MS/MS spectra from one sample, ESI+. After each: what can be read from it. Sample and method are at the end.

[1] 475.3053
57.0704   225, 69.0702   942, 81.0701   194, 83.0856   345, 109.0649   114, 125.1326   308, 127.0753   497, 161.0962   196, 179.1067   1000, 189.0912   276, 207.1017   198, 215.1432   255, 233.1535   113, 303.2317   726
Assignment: Composition C28H43O6+; not identified further. Eluted at 6.7 min.
Peak assignments: m/z 303.2317 C20H31O2+; m/z 233.1535 C15H21O2+; m/z 215.1432 C15H19O+; m/z 207.1017 C12H15O3+; m/z 189.0912 C12H13O2+; m/z 179.1067 C11H15O2+; m/z 161.0962 C11H13O+; m/z 127.0753 C7H11O2+; m/z 125.1326 C9H17+; m/z 109.0649 C7H9O+; m/z 83.0856 C6H11+; m/z 81.0701 C6H9+; m/z 69.0702 C5H9+; m/z 57.0704 C4H9+

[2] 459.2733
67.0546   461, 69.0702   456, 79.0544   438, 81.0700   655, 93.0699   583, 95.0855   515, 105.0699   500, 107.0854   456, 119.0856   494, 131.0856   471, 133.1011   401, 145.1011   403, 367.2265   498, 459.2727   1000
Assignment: Composition C27H39O6+; not identified further. Eluted at 6.7 min.
Peak assignments: m/z 459.2727 C27H39O6+ (precursor); m/z 367.2265 C24H31O3+ loss of C3H8O3; m/z 119.0856 C9H11+; m/z 107.0854 C8H11+; m/z 105.0699 C8H9+; m/z 95.0855 C7H11+; m/z 93.0699 C7H9+; m/z 81.0700 C6H9+; m/z 79.0544 C6H7+; m/z 69.0702 C5H9+; m/z 67.0546 C5H7+

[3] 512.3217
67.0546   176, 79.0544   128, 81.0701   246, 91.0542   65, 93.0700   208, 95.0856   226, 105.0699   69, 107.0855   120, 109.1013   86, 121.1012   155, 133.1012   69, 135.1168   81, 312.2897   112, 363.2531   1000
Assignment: Composition C27H46NO8+; not identified further. Eluted at 6.7 min.
Peak assignments: m/z 363.2531 C22H35O4+; m/z 312.2897 C19H38NO2+; m/z 109.1013 C8H13+; m/z 107.0855 C8H11+; m/z 105.0699 C8H9+; m/z 95.0856 C7H11+; m/z 93.0700 C7H9+; m/z 91.0542 C7H7+; m/z 81.0701 C6H9+; m/z 79.0544 C6H7+; m/z 67.0546 C5H7+

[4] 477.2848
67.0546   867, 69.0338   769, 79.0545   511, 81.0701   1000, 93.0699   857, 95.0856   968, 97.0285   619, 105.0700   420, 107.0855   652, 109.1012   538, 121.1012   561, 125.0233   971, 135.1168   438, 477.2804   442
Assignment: Ion formula probably C27H41O7+. Eluted at 6.7 min.
Candidates, with the chance of each: Butyrolactol B, CC(C)CCC=CC=CCCC=CC=CCC(C)C(O)C(O)C(O)C(O)C(O)C1OC(=O)C(O)C1O as [M+H-2H2O]+, p=0.11; CCC=CCC=CCC=CCCCCCCCC(=O)OC1=C(O)C(C2COC(C)(C)O2)OC1=O as [M+H]+, p=0.07; something else, p=0.82
Peak assignments: m/z 477.2804 C27H41O7+ (precursor); m/z 125.0233 C6H5O3+; m/z 109.1012 C8H13+; m/z 107.0855 C8H11+; m/z 105.0700 C8H9+; m/z 97.0285 C5H5O2+; m/z 95.0856 C7H11+; m/z 93.0699 C7H9+; m/z 81.0701 C6H9+; m/z 79.0545 C6H7+; m/z 69.0338 C4H5O+; m/z 67.0546 C5H7+

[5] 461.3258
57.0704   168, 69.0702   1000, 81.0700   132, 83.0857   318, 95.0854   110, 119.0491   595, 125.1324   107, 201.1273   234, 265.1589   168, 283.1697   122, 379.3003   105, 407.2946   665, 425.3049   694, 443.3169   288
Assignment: Composition C28H45O5+; not identified further. Class: Steroids and steroid derivatives. Eluted at 6.7 min.
Peak assignments: m/z 425.3049 C28H41O3+ loss of 2 H2O; m/z 407.2946 C28H39O2+ loss of 3 H2O; m/z 379.3003 C27H39O+ loss of CH6O4; m/z 201.1273 C14H17O+; m/z 125.1324 C9H17+; m/z 119.0491 C8H7O+; m/z 95.0854 C7H11+; m/z 83.0857 C6H11+; m/z 81.0700 C6H9+; m/z 69.0702 C5H9+; m/z 57.0704 C4H9+

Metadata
Source given for the study: environmental samples
Acquired on: Q Exactive
This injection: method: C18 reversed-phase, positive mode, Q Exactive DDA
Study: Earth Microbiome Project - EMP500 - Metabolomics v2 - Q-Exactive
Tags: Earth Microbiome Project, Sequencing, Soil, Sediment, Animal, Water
